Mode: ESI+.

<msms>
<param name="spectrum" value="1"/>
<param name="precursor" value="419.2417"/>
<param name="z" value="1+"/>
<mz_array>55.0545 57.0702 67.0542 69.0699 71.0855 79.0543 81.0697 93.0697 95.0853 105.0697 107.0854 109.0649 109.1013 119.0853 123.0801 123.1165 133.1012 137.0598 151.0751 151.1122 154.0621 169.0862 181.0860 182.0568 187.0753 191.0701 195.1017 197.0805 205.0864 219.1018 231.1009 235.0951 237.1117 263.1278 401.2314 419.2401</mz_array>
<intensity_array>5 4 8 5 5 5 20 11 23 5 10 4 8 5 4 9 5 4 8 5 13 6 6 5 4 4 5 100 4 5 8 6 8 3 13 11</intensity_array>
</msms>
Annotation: Ion formula C24H35O6+; adduct and structure open. Likely class: Prenol lipids. RT = 7.4 min.
Peak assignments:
55.0545 C4H7+
67.0542 C5H7+
69.0699 C5H9+
71.0855 C5H11+
79.0543 C6H7+
81.0697 C6H9+
93.0697 C7H9+
95.0853 C7H11+
105.0697 C8H9+
107.0854 C8H11+
109.1013 C8H13+
119.0853 C9H11+
123.1165 C9H15+
133.1012 C10H13+
151.0751 C9H11O2+
151.1122 C10H15O+
154.0621 C8H10O3+•
169.0862 C9H13O3+
181.0860 C10H13O3+
195.1017 C11H15O3+
197.0805 C10H13O4+
219.1018 C13H15O3+
231.1009 C14H15O3+
237.1117 C13H17O4+
401.2314 C24H33O5+ (loss of H2O)
419.2401 C24H35O6+ precursor

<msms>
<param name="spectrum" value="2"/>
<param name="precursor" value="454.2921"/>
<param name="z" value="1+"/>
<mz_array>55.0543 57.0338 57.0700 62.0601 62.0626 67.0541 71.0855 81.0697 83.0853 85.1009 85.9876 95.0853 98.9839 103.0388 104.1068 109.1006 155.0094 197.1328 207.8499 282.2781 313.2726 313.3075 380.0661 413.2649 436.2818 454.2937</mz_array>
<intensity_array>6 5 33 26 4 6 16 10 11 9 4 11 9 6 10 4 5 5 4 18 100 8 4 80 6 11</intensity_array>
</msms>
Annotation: LPE 16:0, C21H44NO7P, [M+H]+; lysophosphatidylethanolamine by its class-specific fragments. The spectrum gives chain length, not branching or attachment site. RT = 7.5 min.
Peak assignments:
55.0543 C4H7+
57.0338 C3H5O+
57.0700 C4H9+
62.0601 C2H8NO+
67.0541 C5H7+
71.0855 C5H11+
81.0697 C6H9+
83.0853 C6H11+
85.1009 C6H13+
95.0853 C7H11+
98.9839 H4O4P+
103.0388 C4H7O3+
109.1006 C8H13+
155.0094 C3H8O5P+
197.1328 C15H17+
282.2781 C18H36NO+
313.2726 C19H37O3+
413.2649 C19H42O7P+ (loss of C2H3N)
436.2818 C21H43NO6P+ (loss of H2O)
454.2937 C21H45NO7P+ precursor

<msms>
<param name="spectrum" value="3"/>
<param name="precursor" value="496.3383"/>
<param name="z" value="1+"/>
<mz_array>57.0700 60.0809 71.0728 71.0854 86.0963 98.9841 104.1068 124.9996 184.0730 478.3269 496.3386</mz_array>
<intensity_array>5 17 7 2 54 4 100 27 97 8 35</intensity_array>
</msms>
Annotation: lysophosphatidylcholine; LPC 16:0; C24H50NO7P; [M+H]+. The spectrum gives chain length, not branching or attachment site. RT = 7.5 min.
Peak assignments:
57.0700 C4H9+
60.0809 C3H10N+
86.0963 C5H12N+
104.1068 C5H14NO+
124.9996 C2H6O4P+
184.0730 C5H15NO4P+
478.3269 C24H49NO6P+ (loss of H2O)
496.3386 C24H51NO7P+ precursor

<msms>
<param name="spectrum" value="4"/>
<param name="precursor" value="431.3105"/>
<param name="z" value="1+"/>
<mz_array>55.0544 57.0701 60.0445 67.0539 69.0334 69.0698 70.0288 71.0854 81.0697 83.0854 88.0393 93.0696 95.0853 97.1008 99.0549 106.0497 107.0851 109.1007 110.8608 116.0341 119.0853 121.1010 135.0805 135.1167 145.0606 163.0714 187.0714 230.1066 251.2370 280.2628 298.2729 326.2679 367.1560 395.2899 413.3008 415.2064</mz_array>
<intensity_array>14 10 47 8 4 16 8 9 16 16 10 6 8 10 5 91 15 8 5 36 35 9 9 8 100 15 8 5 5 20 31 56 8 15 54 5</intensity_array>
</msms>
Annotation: C22H43N2O6+; most likely C22H42N2O6 as [M+H]+. No structure assigned. Likely class: Carboxylic acids and derivatives. RT = 7.5 min.
Peak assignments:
55.0544 C4H7+
57.0701 C4H9+
60.0445 C2H6NO+
67.0539 C5H7+
69.0334 C4H5O+
69.0698 C5H9+
70.0288 C3H4NO+
71.0854 C5H11+
81.0697 C6H9+
83.0854 C6H11+
88.0393 C3H6NO2+
93.0696 C7H9+
95.0853 C7H11+
97.1008 C7H13+
99.0549 C4H7N2O+
106.0497 C3H8NO3+
107.0851 C8H11+
109.1007 C8H13+
116.0341 C4H6NO3+
119.0853 C9H11+
121.1010 C9H13+
135.0805 C9H11O+
135.1167 C10H15+
145.0606 C5H9N2O3+
163.0714 C5H11N2O4+
187.0714 C7H11N2O4+
251.2370 C17H31O+
280.2628 C18H34NO+
298.2729 C18H36NO2+
326.2679 C19H36NO3+
395.2899 C22H39N2O4+ (loss of 2 H2O)
413.3008 C22H41N2O5+ (loss of H2O)
Structure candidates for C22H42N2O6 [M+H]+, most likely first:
N-3-hydroxy-13-methyl-hexadecanoyl glycyl-serine, CC(C)CCCCCCCCCCCC(O)CC(=O)NCC(=O)NC(CO)C(=O)O, p=30%
CCCCCCCCCCCCCCC(O)CC(=O)NCC(=O)NC(CO)C(=O)O (in silico), p=3%
CCCC(C)CCCCCCCCCC(O)CC(=O)NCC(=O)NC(CO)C(=O)O, p=3%
none of these, p=64%

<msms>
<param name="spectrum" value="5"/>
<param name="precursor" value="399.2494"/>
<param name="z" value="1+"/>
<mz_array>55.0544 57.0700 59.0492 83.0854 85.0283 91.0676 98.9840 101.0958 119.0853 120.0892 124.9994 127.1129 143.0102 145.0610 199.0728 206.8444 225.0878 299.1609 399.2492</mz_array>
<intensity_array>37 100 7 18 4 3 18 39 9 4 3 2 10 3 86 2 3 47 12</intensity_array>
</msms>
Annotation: [M+H]+ of C18H39O7P: Tri(butoxyethyl)phosphate, CCCCOCCOP(=O)(OCCOCCCC)OCCOCCCC. Likely class: Organic phosphoric acids and derivatives. RT = 7.5 min.
Peak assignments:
55.0544 C4H7+
57.0700 C4H9+ from *CCCC
59.0492 C3H7O+
83.0854 C6H11+
85.0283 C4H5O2+
98.9840 H4O4P+
101.0958 C6H13O+ from *CCOCCCC
119.0853 C9H11+
143.0102 C2H8O5P+
199.0728 C6H16O5P+
299.1609 C12H28O6P+ from *OP(=O)(OCCOCCCC)OCCOCCCC
399.2492 C18H40O7P+ precursor
Structure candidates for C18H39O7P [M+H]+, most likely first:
Tri(butoxyethyl)phosphate, CCCCOCCOP(=O)(OCCOCCCC)OCCOCCCC, p=97%
none of these, p=3%

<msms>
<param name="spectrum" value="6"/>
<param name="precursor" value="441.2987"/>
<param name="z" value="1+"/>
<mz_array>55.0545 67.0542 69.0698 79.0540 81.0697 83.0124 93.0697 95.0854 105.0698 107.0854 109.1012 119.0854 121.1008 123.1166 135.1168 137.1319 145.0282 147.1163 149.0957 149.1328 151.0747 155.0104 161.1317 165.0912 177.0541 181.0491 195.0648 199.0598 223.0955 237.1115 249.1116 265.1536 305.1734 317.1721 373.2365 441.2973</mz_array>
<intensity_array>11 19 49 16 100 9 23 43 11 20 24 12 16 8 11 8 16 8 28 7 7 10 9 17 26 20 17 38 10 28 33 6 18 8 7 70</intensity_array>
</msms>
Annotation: Best ion formula, uncertain: C28H41O4+. RT = 7.5 min.
Peak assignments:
55.0545 C4H7+
67.0542 C5H7+
69.0698 C5H9+
79.0540 C6H7+
81.0697 C6H9+
83.0124 C4H3O2+
93.0697 C7H9+
95.0854 C7H11+
105.0698 C8H9+
107.0854 C8H11+
109.1012 C8H13+
119.0854 C9H11+
121.1008 C9H13+
123.1166 C9H15+
135.1168 C10H15+
137.1319 C10H17+
145.0282 C9H5O2+
147.1163 C11H15+
149.0957 C10H13O+
149.1328 C11H17+
151.0747 C9H11O2+
161.1317 C12H17+
165.0912 C10H13O2+
177.0541 C10H9O3+
181.0491 C9H9O4+
195.0648 C10H11O4+
223.0955 C12H15O4+
237.1115 C13H17O4+
249.1116 C14H17O4+
305.1734 C18H25O4+
373.2365 C23H33O4+ (loss of C5H8)
441.2973 C28H41O4+ precursor

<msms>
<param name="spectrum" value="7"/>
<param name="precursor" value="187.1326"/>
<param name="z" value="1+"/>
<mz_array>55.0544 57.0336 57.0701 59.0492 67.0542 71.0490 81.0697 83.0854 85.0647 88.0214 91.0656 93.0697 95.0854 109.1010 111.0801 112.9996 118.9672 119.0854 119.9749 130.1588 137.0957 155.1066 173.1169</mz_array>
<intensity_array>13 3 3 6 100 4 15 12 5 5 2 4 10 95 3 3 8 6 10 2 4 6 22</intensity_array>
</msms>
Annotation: C10H19O3+; most likely C10H18O3 as [M+H]+. No structure assigned. RT = 7.5 min.
Peak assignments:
55.0544 C4H7+
59.0492 C3H7O+
67.0542 C5H7+
81.0697 C6H9+
83.0854 C6H11+
85.0647 C5H9O+
93.0697 C7H9+ (loss of C3H10O3)
95.0854 C7H11+ (loss of C3H8O3)
109.1010 C8H13+ (loss of C2H6O3)
119.0854 C9H11+ (loss of CH8O3)
155.1066 C9H15O2+ (loss of CH4O)
173.1169 C9H17O3+ (loss of CH2)
Structure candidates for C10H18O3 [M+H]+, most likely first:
Methyl 9-oxononanoate, COC(=O)CCCCCCCC=O, p=33%
none of these, p=67%

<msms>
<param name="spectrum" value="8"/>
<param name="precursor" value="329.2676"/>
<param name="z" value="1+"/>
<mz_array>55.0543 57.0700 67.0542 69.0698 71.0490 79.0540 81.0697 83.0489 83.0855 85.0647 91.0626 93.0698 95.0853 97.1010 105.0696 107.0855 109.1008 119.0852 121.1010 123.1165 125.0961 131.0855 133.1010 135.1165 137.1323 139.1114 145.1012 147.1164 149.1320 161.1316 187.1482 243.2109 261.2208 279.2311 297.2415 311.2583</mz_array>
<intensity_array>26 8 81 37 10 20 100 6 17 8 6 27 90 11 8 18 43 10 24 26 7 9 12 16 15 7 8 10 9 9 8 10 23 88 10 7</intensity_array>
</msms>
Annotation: C19H37O4+; most likely C19H36O4 as [M+H]+. No structure assigned. RT = 7.5 min.
Peak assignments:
55.0543 C4H7+
57.0700 C4H9+
67.0542 C5H7+
69.0698 C5H9+
71.0490 C4H7O+
79.0540 C6H7+
81.0697 C6H9+
83.0489 C5H7O+
83.0855 C6H11+
85.0647 C5H9O+
93.0698 C7H9+
95.0853 C7H11+
97.1010 C7H13+
105.0696 C8H9+
107.0855 C8H11+
109.1008 C8H13+
119.0852 C9H11+
121.1010 C9H13+
123.1165 C9H15+
125.0961 C8H13O+
131.0855 C10H11+
133.1010 C10H13+
135.1165 C10H15+
137.1323 C10H17+
139.1114 C9H15O+
145.1012 C11H13+
147.1164 C11H15+
149.1320 C11H17+
161.1316 C12H17+
243.2109 C18H27+ (loss of CH10O4)
261.2208 C18H29O+ (loss of CH8O3)
279.2311 C18H31O2+ (loss of CH6O2)
297.2415 C18H33O3+ (loss of CH4O)
311.2583 C19H35O3+ (loss of H2O)

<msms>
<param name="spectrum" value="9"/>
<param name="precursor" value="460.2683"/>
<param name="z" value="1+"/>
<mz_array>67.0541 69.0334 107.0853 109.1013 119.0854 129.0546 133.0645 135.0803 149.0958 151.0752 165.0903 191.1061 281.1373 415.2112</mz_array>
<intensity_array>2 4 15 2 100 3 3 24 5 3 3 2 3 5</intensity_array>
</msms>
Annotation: Ion formula C26H38NO6+; adduct and structure open. Another ion of the same compound would help confirm this. RT = 7.5 min.
Peak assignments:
107.0853 C8H11+
119.0854 C9H11+
135.0803 C9H11O+
149.0958 C10H13O+
415.2112 C24H31O6+ (loss of C2H7N)

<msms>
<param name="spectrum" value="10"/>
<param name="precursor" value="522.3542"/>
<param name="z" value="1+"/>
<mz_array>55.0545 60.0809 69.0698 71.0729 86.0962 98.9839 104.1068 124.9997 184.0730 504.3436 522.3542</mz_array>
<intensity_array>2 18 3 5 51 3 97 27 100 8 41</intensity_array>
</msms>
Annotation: [M+H]+ of LPC 18:1, C26H52NO7P (rule-based lipid annotation). RT = 7.6 min.
Peak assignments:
60.0809 C3H10N+
86.0962 C5H12N+
104.1068 C5H14NO+
124.9997 C2H6O4P+
184.0730 C5H15NO4P+
504.3436 C26H51NO6P+ (loss of H2O)
522.3542 C26H53NO7P+ precursor

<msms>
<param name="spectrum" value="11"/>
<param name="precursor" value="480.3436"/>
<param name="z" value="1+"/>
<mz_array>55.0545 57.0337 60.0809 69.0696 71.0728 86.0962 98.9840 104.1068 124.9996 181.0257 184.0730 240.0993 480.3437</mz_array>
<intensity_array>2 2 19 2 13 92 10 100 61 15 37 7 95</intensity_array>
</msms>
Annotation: Ion formula C24H51NO6P+; adduct and structure open. RT = 7.6 min.
Peak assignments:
60.0809 C3H10N+
86.0962 C5H12N+
98.9840 H4O4P+
104.1068 C5H14NO+
124.9996 C2H6O4P+
181.0257 C5H10O5P+
184.0730 C5H15NO4P+
240.0993 C8H19NO5P+
480.3437 C24H51NO6P+ precursor

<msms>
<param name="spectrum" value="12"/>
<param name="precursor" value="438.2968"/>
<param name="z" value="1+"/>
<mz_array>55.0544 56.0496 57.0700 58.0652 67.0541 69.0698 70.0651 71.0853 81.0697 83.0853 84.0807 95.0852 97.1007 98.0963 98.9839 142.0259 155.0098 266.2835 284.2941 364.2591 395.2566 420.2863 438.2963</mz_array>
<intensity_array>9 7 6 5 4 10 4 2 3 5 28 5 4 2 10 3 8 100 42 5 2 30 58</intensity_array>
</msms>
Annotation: Level 3: C21H44NO6P | [M+H]+ | LPE O-16:1 or isomer. RT = 7.6 min.
Peak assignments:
81.0697 C6H9+
83.0853 C6H11+
84.0807 C5H10N+
95.0852 C7H11+
97.1007 C7H13+
98.0963 C6H12N+
98.9839 H4O4P+
142.0259 C2H9NO4P+
155.0098 C3H8O5P+
266.2835 C18H36N+
284.2941 C18H38NO+
420.2863 C21H43NO5P+ (loss of H2O)
438.2963 C21H45NO6P+ precursor

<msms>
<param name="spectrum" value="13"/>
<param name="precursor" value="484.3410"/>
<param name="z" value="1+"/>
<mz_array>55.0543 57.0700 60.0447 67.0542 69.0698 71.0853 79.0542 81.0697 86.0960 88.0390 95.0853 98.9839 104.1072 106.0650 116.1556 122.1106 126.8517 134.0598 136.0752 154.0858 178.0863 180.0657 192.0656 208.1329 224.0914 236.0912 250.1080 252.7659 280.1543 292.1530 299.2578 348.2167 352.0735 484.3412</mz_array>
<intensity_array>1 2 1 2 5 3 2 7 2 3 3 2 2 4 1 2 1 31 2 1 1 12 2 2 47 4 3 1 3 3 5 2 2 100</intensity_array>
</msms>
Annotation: Precursor ion composition C30H46NO4+; no structure assigned. RT = 7.6 min.
Peak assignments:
57.0700 C4H9+
67.0542 C5H7+
69.0698 C5H9+
71.0853 C5H11+
79.0542 C6H7+
81.0697 C6H9+
86.0960 C5H12N+
88.0390 C3H6NO2+
95.0853 C7H11+
104.1072 C5H14NO+
106.0650 C7H8N+
134.0598 C8H8NO+
136.0752 C8H10NO+
180.0657 C9H10NO3+
224.0914 C11H14NO4+
236.0912 C12H14NO4+
280.1543 C15H22NO4+
292.1530 C16H22NO4+
299.2578 C18H35O3+
484.3412 C30H46NO4+ precursor

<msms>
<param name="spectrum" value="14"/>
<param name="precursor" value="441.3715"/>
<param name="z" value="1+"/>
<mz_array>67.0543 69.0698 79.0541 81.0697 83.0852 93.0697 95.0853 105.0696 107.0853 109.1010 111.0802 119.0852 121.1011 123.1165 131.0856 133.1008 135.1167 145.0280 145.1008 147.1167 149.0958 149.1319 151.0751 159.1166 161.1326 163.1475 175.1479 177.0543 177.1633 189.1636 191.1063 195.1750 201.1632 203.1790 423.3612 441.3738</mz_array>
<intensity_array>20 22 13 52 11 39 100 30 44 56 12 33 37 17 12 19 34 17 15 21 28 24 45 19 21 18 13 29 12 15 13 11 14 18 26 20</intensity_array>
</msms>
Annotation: Ion formula C30H49O2+; adduct and structure open. RT = 7.7 min.
Peak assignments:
67.0543 C5H7+
69.0698 C5H9+
79.0541 C6H7+
81.0697 C6H9+
83.0852 C6H11+
93.0697 C7H9+
95.0853 C7H11+
105.0696 C8H9+
107.0853 C8H11+
109.1010 C8H13+
111.0802 C7H11O+
119.0852 C9H11+
121.1011 C9H13+
123.1165 C9H15+
131.0856 C10H11+
133.1008 C10H13+
135.1167 C10H15+
145.0280 C9H5O2+
145.1008 C11H13+
147.1167 C11H15+
149.0958 C10H13O+
149.1319 C11H17+
151.0751 C9H11O2+
159.1166 C12H15+
161.1326 C12H17+
163.1475 C12H19+
175.1479 C13H19+
177.1633 C13H21+
189.1636 C14H21+
191.1063 C12H15O2+
195.1750 C13H23O+
201.1632 C15H21+
203.1790 C15H23+
423.3612 C30H47O+ (loss of H2O)
441.3738 C30H49O2+ precursor

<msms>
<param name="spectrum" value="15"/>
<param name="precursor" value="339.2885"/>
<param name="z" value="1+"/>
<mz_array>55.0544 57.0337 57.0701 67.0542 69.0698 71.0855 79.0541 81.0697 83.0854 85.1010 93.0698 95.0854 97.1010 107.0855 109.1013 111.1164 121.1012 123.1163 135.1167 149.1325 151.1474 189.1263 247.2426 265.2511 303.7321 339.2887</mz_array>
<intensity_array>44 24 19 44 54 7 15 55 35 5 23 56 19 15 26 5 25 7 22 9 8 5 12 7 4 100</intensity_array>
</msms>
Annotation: C21H39O3+; most likely C21H40O4 as [M+H-H2O]+. No structure assigned. Likely class: Glycerolipids. RT = 7.7 min.
Peak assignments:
55.0544 C4H7+
57.0337 C3H5O+
57.0701 C4H9+
67.0542 C5H7+
69.0698 C5H9+
71.0855 C5H11+
79.0541 C6H7+
81.0697 C6H9+
83.0854 C6H11+
85.1010 C6H13+
93.0698 C7H9+
95.0854 C7H11+
97.1010 C7H13+
107.0855 C8H11+
109.1013 C8H13+
111.1164 C8H15+
121.1012 C9H13+
123.1163 C9H15+
135.1167 C10H15+
149.1325 C11H17+
151.1474 C11H19+
247.2426 C18H31+ (loss of C3H8O3)
339.2887 C21H39O3+ precursor

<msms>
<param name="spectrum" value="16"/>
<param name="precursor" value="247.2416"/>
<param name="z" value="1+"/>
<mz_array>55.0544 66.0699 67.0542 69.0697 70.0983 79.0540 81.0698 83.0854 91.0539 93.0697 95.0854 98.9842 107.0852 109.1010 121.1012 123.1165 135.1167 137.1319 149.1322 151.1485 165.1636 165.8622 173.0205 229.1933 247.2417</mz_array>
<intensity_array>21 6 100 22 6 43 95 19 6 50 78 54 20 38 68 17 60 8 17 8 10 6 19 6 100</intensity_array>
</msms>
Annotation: Ion formula C18H31+; adduct and structure open. RT = 7.7 min.
Peak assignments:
55.0544 C4H7+
67.0542 C5H7+
69.0697 C5H9+
79.0540 C6H7+
81.0698 C6H9+
83.0854 C6H11+
91.0539 C7H7+
93.0697 C7H9+
95.0854 C7H11+
107.0852 C8H11+
109.1010 C8H13+
121.1012 C9H13+
123.1165 C9H15+
135.1167 C10H15+
137.1319 C10H17+
149.1322 C11H17+ (loss of C7H14)
151.1485 C11H19+ (loss of C7H12)
165.1636 C12H21+ (loss of C6H10)
247.2417 C18H31+ precursor

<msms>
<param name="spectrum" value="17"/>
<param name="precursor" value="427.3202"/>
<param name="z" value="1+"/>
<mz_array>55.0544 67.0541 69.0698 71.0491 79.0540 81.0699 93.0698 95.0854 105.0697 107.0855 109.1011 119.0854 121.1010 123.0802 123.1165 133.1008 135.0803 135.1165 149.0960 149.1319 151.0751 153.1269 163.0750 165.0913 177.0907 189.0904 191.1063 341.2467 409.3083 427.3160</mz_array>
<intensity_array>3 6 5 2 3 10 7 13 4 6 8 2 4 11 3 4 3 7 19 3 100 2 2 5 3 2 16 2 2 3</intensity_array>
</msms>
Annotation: Ion formula C28H43O3+; adduct and structure open. Likely class: Prenol lipids. RT = 7.7 min.
Peak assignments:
67.0541 C5H7+
69.0698 C5H9+
81.0699 C6H9+
93.0698 C7H9+
95.0854 C7H11+
105.0697 C8H9+
107.0855 C8H11+
109.1011 C8H13+
123.0802 C8H11O+
135.1165 C10H15+
149.0960 C10H13O+
151.0751 C9H11O2+
165.0913 C10H13O2+
191.1063 C12H15O2+
427.3160 C28H43O3+ precursor

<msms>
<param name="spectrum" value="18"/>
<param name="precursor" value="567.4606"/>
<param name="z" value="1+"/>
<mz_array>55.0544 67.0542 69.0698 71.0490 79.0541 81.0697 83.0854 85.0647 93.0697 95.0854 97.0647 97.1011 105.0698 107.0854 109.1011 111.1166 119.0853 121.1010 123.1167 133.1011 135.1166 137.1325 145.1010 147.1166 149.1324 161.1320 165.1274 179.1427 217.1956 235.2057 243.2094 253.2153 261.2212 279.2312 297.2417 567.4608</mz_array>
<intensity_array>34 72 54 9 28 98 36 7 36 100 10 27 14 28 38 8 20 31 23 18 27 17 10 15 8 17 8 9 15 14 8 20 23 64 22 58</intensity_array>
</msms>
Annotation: Best ion formula, uncertain: C34H63O6+. RT = 7.7 min.
Peak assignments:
55.0544 C4H7+
67.0542 C5H7+
69.0698 C5H9+
71.0490 C4H7O+
79.0541 C6H7+
81.0697 C6H9+
83.0854 C6H11+
85.0647 C5H9O+
93.0697 C7H9+
95.0854 C7H11+
97.0647 C6H9O+
97.1011 C7H13+
105.0698 C8H9+
107.0854 C8H11+
109.1011 C8H13+
111.1166 C8H15+
119.0853 C9H11+
121.1010 C9H13+
123.1167 C9H15+
133.1011 C10H13+
135.1166 C10H15+
137.1325 C10H17+
145.1010 C11H13+
147.1166 C11H15+
149.1324 C11H17+
161.1320 C12H17+
165.1274 C11H17O+
179.1427 C12H19O+
217.1956 C16H25+
235.2057 C16H27O+
243.2094 C18H27+
253.2153 C16H29O2+
261.2212 C18H29O+
279.2312 C18H31O2+
297.2417 C18H33O3+
567.4608 C34H63O6+ precursor

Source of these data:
Organism: Mus musculus
MS platform: Q Exactive
Material: feces
Genotype: heterozygous Baat knockout
Extract: 70% methanol
Data set: BAAT knockout mouse metabolome
